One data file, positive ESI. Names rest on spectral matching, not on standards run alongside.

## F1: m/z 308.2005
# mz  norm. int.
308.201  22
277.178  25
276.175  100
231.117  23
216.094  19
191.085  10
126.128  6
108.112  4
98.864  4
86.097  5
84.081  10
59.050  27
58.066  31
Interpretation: Ion C21H26NO+, likely [M+H]+ of C21H25NO; structure open. RT 3.4 min.
Assigned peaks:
58.066 C3H8N+
59.050 C3H7O+
84.081 C5H10N+
86.097 C5H12N+
126.128 C8H16N+ (loss of C13H10O)
191.085 C15H11+ (loss of C6H15NO)
231.117 C18H15+ (loss of C3H11NO)
276.175 C20H22N+ (loss of CH4O)
308.201 precursor
Chance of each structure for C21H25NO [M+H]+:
COC1(CCCN(C)C)c2ccccc2C=Cc2ccccc21 (in silico) (14%)
something else (86%)

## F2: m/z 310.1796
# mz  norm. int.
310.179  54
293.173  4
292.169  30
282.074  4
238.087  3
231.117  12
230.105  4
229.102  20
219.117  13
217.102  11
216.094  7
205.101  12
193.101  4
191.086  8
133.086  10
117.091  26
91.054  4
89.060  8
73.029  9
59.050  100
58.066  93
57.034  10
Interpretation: The ion is C20H24NO2+. RT 2.9 min.
Assigned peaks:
57.034 C3H5O+
58.066 C3H8N+
59.050 C3H7O+
73.029 C3H5O2+
91.054 C7H7+
117.091 C6H13O2+ (loss of C14H11N)
191.086 C15H11+ (loss of C5H13NO2)
193.101 C15H13+ (loss of C5H11NO2)
205.101 C16H13+ (loss of C4H11NO2)
217.102 C17H13+ (loss of C3H11NO2)
219.117 C17H15+ (loss of C3H9NO2)
229.102 C18H13+ (loss of C2H11NO2)
231.117 C18H15+ (loss of C2H9NO2)
292.169 C20H22NO+ (loss of H2O)
310.179 precursor

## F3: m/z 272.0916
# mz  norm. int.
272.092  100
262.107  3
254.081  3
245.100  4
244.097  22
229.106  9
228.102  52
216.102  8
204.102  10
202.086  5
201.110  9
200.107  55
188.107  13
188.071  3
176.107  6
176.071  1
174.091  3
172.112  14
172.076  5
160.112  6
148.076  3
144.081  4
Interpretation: The ion is C15H14NO4+. RT 3.6 min.
Assigned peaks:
144.081 C10H10N+ (loss of C5H4O4)
148.076 C9H10NO+ (loss of C6H4O3)
172.076 C11H10NO+ (loss of C4H4O3)
172.112 C12H14N+ (loss of C3O4)
174.091 C11H12NO+ (loss of C4H2O3)
188.071 C11H10NO2+ (loss of C4H4O2)
188.107 C12H14NO+ (loss of C3O3)
200.107 C13H14NO+ (loss of C2O3)
202.086 C12H12NO2+ (loss of C3H2O2)
216.102 C13H14NO2+ (loss of C2O2)
228.102 C14H14NO2+ (loss of CO2)
244.097 C14H14NO3+ (loss of CO)
254.081 C15H12NO3+ (loss of H2O)
272.092 precursor

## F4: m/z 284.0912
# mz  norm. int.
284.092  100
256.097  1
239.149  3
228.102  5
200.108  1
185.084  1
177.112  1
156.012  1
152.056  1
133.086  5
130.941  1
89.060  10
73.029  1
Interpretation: Formula only (level 4): ion C16H14NO4+; adduct uncertain. RT 3.7 min.
Assigned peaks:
73.029 C3H5O2+
200.108 C13H14NO+ (loss of C3O3)
228.102 C14H14NO2+ (loss of C2O2)
256.097 C15H14NO3+ (loss of CO)
284.092 precursor

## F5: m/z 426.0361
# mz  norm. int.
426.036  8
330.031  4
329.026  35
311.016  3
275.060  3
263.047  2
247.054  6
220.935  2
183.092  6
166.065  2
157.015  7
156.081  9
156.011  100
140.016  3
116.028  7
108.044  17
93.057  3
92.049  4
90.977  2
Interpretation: Ion C15H16N5O4S3+, likely [M+H]+ of C15H15N5O4S3; structure open. RT 3.2 min.
Assigned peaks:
108.044 C6H6NO+
116.028 C3H6N3S+
156.011 C6H6NO2S+
156.081 C11H10N+
247.054 C12H11N2O2S+ (loss of C3H5N3O2S2)
329.026 C10H11N5O4S2+•
426.036 precursor
Chance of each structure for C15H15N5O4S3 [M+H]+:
Cc1nnc(NS(=O)(=O)c2ccc(NS(=O)(=O)c3ccc(N)cc3)cc2)s1 (in silico) (22%)
something else (78%)

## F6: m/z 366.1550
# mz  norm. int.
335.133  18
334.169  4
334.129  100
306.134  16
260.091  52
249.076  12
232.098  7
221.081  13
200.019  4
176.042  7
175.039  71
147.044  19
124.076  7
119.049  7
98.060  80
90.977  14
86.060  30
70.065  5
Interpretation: Ion C18H24NO7+, likely [M+H]+ of C18H23NO7; structure open. RT 2.8 min.
Assigned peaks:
70.065 C4H8N+
86.060 C4H8NO+
98.060 C5H8NO+
119.049 C8H7O+
124.076 C7H10NO+
147.044 C9H7O2+
175.039 C10H7O3+ (loss of C8H17NO4)
221.081 C12H13O4+ (loss of C6H11NO3)
232.098 C13H14NO3+ (loss of C5H10O4)
249.076 C13H13O5+ (loss of C5H11NO2)
260.091 C14H14NO4+ (loss of C4H10O3)
306.134 C16H20NO5+ (loss of C2H4O2)
334.129 C17H20NO6+ (loss of CH4O)

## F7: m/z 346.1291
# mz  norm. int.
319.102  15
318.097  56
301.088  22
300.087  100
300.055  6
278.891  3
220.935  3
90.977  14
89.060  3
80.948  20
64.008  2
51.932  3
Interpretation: Ion C18H20NO6+, likely [M+H]+ of C18H19NO6; structure open. RT 3.6 min.
Assigned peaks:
300.087 C16H14NO5+ (loss of C2H6O)
318.097 C16H16NO6+ (loss of C2H4)

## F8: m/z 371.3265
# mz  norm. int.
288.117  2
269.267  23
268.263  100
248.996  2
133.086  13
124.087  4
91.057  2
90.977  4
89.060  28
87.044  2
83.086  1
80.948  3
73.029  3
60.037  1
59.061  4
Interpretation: The ion is C21H43N2O3+. RT 4.8 min.
Assigned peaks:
268.263 C17H34NO+ (loss of C4H9NO2)

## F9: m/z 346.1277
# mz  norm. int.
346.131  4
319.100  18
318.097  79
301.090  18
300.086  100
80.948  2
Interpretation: Ion C18H20NO6+, likely [M+H]+ of C18H19NO6; structure open. RT 3.1 min.
Assigned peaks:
300.086 C16H14NO5+ (loss of C2H6O)
318.097 C16H16NO6+ (loss of C2H4)
346.131 precursor

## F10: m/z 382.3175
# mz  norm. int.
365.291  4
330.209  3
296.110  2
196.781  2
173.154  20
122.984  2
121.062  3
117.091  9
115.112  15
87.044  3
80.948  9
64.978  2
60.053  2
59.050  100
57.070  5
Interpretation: Ion C19H44NO6+, likely [M+NH4]+ of C19H40O6; structure open. Likely class: Organooxygen compounds. RT 4.9 min.
Assigned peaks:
57.070 C4H9+
59.050 C3H7O+
115.112 C7H15O+
117.091 C6H13O2+
173.154 C10H21O2+
Chance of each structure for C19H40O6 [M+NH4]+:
5,8,11,14-tetramethyl-4,7,10,13,16-pentaoxaicosan-2-ol, CCCCOCC(C)OCC(C)OCC(C)OCC(C)OCC(C)O (21%)
CCCCOC(C)COC(C)COC(C)COC(C)COC(C)CO (10%)
CC(C)COC(C)COC(C)COC(C)COC(C)COC(C)CO (6%)
something else (63%)

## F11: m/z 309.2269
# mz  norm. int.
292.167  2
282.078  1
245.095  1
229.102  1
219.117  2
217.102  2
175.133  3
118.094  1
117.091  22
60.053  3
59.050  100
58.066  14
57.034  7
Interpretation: The ion is C15H33O6+. RT 2.9 min.
Assigned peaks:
57.034 C3H5O+
59.050 C3H7O+
117.091 C6H13O2+ (loss of C9H20O4)

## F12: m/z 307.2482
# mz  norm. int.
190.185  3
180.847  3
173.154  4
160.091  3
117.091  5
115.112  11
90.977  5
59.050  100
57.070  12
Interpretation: Ion C16H35O5+, likely [M+H]+ of C16H34O5; structure open. RT 4.5 min.
Assigned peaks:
57.070 C4H9+
59.050 C3H7O+
115.112 C7H15O+ (loss of C9H20O4)
117.091 C6H13O2+ (loss of C10H22O3)
173.154 C10H21O2+ (loss of C6H14O3)
Chance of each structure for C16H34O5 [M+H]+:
CCCCOCC(C)OCC(C)OCC(C)OCC(C)O (30%)
3-[3-[3-(3-butoxypropoxy)propoxy]propoxy]propan-1-ol, CCCCOCCCOCCCOCCCOCCCO (24%)
2-[2-[2-(2-butoxypropoxy)propoxy]propoxy]propan-1-ol, CCCCOC(C)COC(C)COC(C)COC(C)CO (5%)
something else (41%)

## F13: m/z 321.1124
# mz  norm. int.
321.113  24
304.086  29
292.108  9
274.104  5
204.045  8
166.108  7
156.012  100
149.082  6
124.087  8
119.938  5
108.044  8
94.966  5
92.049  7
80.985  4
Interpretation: Ion C13H17N6O2S+, likely [M+H]+ of C13H16N6O2S; structure open. RT 3.0 min.
Assigned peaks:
92.049 C6H6N+
108.044 C6H6NO+
124.087 C6H10N3+ (loss of C7H7N3O2S)
149.082 C7H9N4+ (loss of C6H8N2O2S)
156.012 C6H6NO2S+ (loss of C7H11N5)
166.108 C7H12N5+ (loss of C6H5NO2S)
304.086 C13H14N5O2S+ (loss of NH3)
321.113 precursor
Chance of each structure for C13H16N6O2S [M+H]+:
Cc1cc(C)nc(NC(N)=NS(=O)(=O)c2ccc(N)cc2)n1 (in silico) (23%)
something else (77%)

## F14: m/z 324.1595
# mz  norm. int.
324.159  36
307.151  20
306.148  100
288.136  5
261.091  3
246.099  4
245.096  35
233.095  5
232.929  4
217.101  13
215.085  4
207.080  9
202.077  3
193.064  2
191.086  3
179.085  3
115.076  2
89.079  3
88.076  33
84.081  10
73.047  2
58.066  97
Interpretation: Ion C20H22NO3+, likely [M+H]+ of C20H21NO3; structure open. RT 2.9 min.
Assigned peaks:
58.066 C3H8N+
84.081 C5H10N+
88.076 C4H10NO+
207.080 C15H11O+ (loss of C5H11NO2)
215.085 C17H11+ (loss of C3H11NO3)
217.101 C17H13+ (loss of C3H9NO3)
233.095 C17H13O+ (loss of C3H9NO2)
245.096 C18H13O+ (loss of C2H9NO2)
306.148 C20H20NO2+ (loss of H2O)
324.159 precursor

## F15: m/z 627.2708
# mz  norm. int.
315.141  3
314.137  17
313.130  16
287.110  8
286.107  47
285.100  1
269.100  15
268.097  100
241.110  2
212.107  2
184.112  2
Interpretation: The ion is C36H39N2O8+. RT 4.7 min.
Assigned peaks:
268.097 C16H14NO3+
286.107 C16H16NO4+
313.130 C18H19NO4+•
314.137 C15H22O7+•
Chance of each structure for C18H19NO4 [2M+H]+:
Coumarin 314, CCOC(=O)c1cc2cc3c4c(c2oc1=O)CCCN4CCC3 (30%)
something else (70%)

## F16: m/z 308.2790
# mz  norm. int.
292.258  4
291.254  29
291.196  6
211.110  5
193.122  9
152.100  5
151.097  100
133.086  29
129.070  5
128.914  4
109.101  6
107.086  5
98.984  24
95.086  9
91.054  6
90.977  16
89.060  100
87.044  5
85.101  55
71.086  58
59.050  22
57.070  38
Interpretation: Ion C16H38NO4+, likely [M+NH4]+ of C16H34O4; structure open. RT 5.1 min.
Assigned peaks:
57.070 C4H9+
59.050 C3H7O+
71.086 C5H11+
85.101 C6H13+
87.044 C4H7O2+
91.054 C7H7+
95.086 C7H11+
107.086 C8H11+
109.101 C8H13+ (loss of C8H25NO4)
151.097 C6H15O4+ (loss of C10H23N)
291.254 C16H35O4+ (loss of NH3)
Chance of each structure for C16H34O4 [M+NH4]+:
2-[2-(2-decoxyethoxy)ethoxy]ethanol, CCCCCCCCCCOCCOCCOCCO (49%)
2-[2-[2-(8-methylnonoxy)ethoxy]ethoxy]ethanol, CC(C)CCCCCCCOCCOCCOCCO (14%)
2-[2-[2-(3-methylnonoxy)ethoxy]ethoxy]ethanol, CCCCCCC(C)CCOCCOCCOCCO (6%)
2-[2-[2-(7-methylnonoxy)ethoxy]ethoxy]ethanol, CCC(C)CCCCCCOCCOCCOCCO (4%)
something else (27%)

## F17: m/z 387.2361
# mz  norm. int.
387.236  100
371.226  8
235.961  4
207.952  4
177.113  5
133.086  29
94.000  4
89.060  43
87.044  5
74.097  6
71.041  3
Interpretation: Ion C18H36NaO7+, likely [M+Na]+ of C18H36O7; structure open. Another ion of the same compound would help confirm this. RT 3.4 min.
Assigned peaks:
87.044 C4H7O2+
89.060 C4H9O2+
133.086 C6H13O3+
177.113 C8H17O4+
387.236 precursor

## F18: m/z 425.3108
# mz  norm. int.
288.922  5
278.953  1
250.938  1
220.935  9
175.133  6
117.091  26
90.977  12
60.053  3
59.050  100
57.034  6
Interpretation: Neutral formula C21H44O8 ([M+H]+); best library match PPG (7), SMILES CC(O)COC(C)COC(C)COC(C)COC(C)COC(C)COC(C)CO. Isomers are not excluded. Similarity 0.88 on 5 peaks. RT 3.7 min.
Assigned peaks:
57.034 C3H5O+
59.050 C3H7O+
117.091 C6H13O2+
175.133 C9H19O3+

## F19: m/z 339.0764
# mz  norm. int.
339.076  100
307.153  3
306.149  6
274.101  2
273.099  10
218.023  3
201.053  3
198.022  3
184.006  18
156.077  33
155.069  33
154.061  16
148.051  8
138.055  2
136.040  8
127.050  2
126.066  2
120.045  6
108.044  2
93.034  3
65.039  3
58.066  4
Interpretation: Ion C13H15N4O5S+, likely [M+H]+ of C13H14N4O5S; structure open. RT 3.1 min.
Assigned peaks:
58.066 C3H8N+
65.039 C5H5+
93.034 C6H5O+
108.044 C6H6NO+
120.045 C7H6NO+
126.066 C5H8N3O+
127.050 C5H7N2O2+
136.040 C7H6NO2+
138.055 C7H8NO2+
148.051 C7H6N3O+ (loss of C6H9NO4S)
154.061 C6H8N3O2+ (loss of C7H7NO3S)
155.069 C6H9N3O2+•
156.077 C6H10N3O2+ (loss of C7H5NO3S)
184.006 C7H6NO3S+ (loss of C6H9N3O2)
198.022 C8H8NO3S+ (loss of C5H7N3O2)
218.023 C6H8N3O4S+ (loss of C7H7NO)
273.099 C13H13N4O3+ (loss of H2O2S)
339.076 precursor
Chance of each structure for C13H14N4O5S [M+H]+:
COc1cc(NS(=O)(=O)c2ccc(NC=O)cc2)nc(OC)n1 (49%)
COc1cc(OC)nc(NS(=O)(=O)c2ccc(NC=O)cc2)n1 (in silico) (6%)
something else (45%)

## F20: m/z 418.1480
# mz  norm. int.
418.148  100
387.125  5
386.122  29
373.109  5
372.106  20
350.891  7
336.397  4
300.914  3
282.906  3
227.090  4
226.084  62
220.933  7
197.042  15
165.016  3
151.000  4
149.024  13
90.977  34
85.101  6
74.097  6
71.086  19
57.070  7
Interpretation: The ion is C19H25NNaO8+. Another ion of the same compound would help confirm this. RT 3.0 min.
Assigned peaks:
57.070 C4H9+
71.086 C5H11+
74.097 C4H12N+
85.101 C6H13+
149.024 C8H5O3+
151.000 C5H4NaO4+
165.016 C6H6NaO4+
197.042 C7H10NaO5+
226.084 C12H13NNaO2+ (loss of C7H12O6)
372.106 C17H19NNaO7+ (loss of C2H6O)
386.122 C18H21NNaO7+ (loss of CH4O)
418.148 precursor

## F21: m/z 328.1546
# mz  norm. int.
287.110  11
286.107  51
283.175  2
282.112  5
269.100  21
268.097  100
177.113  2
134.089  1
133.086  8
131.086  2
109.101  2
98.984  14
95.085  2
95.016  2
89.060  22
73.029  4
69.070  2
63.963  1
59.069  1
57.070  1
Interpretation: Ion C19H22NO4+, likely [M+H]+ of C19H21NO4; structure open. RT 5.0 min.
Assigned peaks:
268.097 C16H14NO3+ (loss of C3H8O)
282.112 C17H16NO3+ (loss of C2H6O)
286.107 C16H16NO4+ (loss of C3H6)
Chance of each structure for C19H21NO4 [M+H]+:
CC(C)OC(=O)c1cc2cc3c4c(c2oc1=O)CCCN4CCC3 (46%)
CCCOC(=O)c1cc2cc3c4c(c2oc1=O)CCCN4CCC3 (in silico) (3%)
something else (51%)

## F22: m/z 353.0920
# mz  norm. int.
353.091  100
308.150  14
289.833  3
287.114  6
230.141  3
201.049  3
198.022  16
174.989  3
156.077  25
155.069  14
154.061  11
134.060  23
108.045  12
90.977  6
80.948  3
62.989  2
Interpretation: Tentative: N4-Acetylsulfadimethoxine (C14H16N4O5S, [M+H]+), n1c(OC)cc(OC)nc1NS(=O)(=O)c1ccc(NC(C)=O)cc1, or a close isomer. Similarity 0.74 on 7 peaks. RT 3.2 min.
Assigned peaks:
108.045 C6H6NO+
134.060 C8H8NO+
154.061 C6H8N3O2+ (loss of C8H9NO3S)
155.069 C6H9N3O2+•
156.077 C6H10N3O2+ (loss of C8H7NO3S)
198.022 C8H8NO3S+ (loss of C6H9N3O2)
287.114 C14H15N4O3+ (loss of H2O2S)
353.091 precursor

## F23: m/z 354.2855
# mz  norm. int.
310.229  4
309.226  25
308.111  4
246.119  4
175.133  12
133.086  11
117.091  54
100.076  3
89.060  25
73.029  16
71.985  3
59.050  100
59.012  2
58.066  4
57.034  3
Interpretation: Ion C17H40NO6+, likely [M+NH4]+ of C17H36O6; structure open. RT 2.9 min.
Assigned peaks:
59.050 C3H7O+
73.029 C3H5O2+
89.060 C4H9O2+
117.091 C6H13O2+
133.086 C6H13O3+
175.133 C9H19O3+ (loss of C8H21NO3)
Chance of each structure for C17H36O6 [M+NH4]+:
CCOCC(C)OCC(C)OCC(C)OCC(C)OCC(C)O (46%)
CCOC(C)COC(C)COC(C)COC(C)COC(C)CO (29%)
something else (25%)

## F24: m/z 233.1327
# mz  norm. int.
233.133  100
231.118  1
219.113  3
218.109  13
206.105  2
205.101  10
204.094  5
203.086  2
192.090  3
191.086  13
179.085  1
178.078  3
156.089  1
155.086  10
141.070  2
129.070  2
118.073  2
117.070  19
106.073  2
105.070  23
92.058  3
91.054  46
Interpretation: The ion is C18H17+. RT 3.7 min.
Assigned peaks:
91.054 C7H7+ (loss of C11H10)
105.070 C8H9+ (loss of C10H8)
117.070 C9H9+ (loss of C9H8)
129.070 C10H9+ (loss of C8H8)
155.086 C12H11+ (loss of C6H6)
191.086 C15H11+ (loss of C3H6)
203.086 C16H11+ (loss of C2H6)
205.101 C16H13+ (loss of C2H4)
218.109 C17H14+•
233.133 precursor

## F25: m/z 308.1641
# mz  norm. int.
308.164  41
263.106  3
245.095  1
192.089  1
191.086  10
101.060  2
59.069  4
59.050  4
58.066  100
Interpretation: The ion is C20H22NO2+. RT 3.3 min.
Assigned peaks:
58.066 C3H8N+
59.050 C3H7O+
191.086 C15H11+ (loss of C5H11NO2)
308.164 precursor

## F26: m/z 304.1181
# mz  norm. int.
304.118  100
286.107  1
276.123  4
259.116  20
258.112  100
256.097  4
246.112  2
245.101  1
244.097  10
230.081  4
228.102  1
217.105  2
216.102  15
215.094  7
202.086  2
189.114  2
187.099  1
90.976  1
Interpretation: Ion C16H18NO5+, likely [M+H]+ of C16H17NO5; structure open. RT 3.5 min.
Assigned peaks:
216.102 C13H14NO2+ (loss of C3H4O3)
230.081 C13H12NO3+ (loss of C3H6O2)
244.097 C14H14NO3+ (loss of C2H4O2)
258.112 C15H16NO3+ (loss of CH2O2)
276.123 C15H18NO4+ (loss of CO)
304.118 precursor

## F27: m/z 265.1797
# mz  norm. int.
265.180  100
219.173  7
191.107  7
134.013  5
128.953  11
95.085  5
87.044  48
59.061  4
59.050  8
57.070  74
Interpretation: The ion is C16H25O3+. RT 4.9 min.
Assigned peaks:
57.070 C4H9+
59.050 C3H7O+
87.044 C4H7O2+ (loss of C12H18O)
95.085 C7H11+ (loss of C9H14O3)
191.107 C12H15O2+ (loss of C4H10O)
219.173 C15H23O+ (loss of CH2O2)
265.180 precursor

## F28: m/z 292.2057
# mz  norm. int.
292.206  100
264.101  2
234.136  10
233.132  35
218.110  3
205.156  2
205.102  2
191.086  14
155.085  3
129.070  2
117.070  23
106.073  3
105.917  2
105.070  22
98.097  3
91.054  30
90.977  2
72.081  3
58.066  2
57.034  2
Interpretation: The ion is C21H26N+. Likely class: Dibenzocycloheptenes. RT 3.9 min.
Assigned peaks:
58.066 C3H8N+
72.081 C4H10N+
91.054 C7H7+
98.097 C6H12N+ (loss of C15H14)
105.070 C8H9+ (loss of C13H17N)
117.070 C9H9+ (loss of C12H17N)
129.070 C10H9+ (loss of C11H17N)
155.085 C12H11+ (loss of C9H15N)
191.086 C15H11+ (loss of C6H15N)
205.102 C16H13+ (loss of C5H13N)
233.132 C18H17+ (loss of C3H9N)
292.206 precursor

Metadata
Source: Mus musculus
Acquired on: Q Exactive
Preparation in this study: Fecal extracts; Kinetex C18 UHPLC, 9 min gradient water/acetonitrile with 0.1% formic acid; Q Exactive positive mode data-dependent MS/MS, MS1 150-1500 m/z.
Method: C18 UHPLC, Q Exactive, positive mode
Material: feces
Strain: C57BL/6N
Run type: standard
Study: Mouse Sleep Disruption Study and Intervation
